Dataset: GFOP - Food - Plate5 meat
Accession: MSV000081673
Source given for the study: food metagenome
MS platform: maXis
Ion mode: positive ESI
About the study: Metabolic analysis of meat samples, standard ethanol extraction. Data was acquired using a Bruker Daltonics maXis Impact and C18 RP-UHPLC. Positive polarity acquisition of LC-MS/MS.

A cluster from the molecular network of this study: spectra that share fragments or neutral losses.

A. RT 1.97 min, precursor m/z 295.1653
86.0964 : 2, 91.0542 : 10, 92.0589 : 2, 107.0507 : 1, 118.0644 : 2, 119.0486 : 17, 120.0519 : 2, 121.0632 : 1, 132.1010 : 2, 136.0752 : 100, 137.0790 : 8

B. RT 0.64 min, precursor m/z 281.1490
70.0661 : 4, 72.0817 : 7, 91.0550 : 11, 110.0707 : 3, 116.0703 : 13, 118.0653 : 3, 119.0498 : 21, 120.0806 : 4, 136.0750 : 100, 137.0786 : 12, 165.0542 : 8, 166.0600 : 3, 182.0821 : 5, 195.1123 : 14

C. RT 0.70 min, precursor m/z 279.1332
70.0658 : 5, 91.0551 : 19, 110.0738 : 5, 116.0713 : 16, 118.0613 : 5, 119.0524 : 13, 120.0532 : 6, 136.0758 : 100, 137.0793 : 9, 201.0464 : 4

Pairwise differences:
A - C: 16.0321 (+CH4)
B - C: 2.0158 (+H2)

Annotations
C: [M+H]+ of C14H18N2O4. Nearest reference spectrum tyrosyl-proline, O=C(O)C1CCCN1C(=O)C(N)Cc1ccc(O)cc1; the fit is partial, so an isomer is as likely.
A: [M+H]+ of C15H22N2O4: H-Tyr-Leu-OH, CC(C)CC(NC(=O)C(N)Cc1ccc(O)cc1)C(=O)O, or an isomer much like it.
B: Ion C14H21N2O4+, likely [M+H]+ of C14H20N2O4; structure open. Estimated probability 0.70.
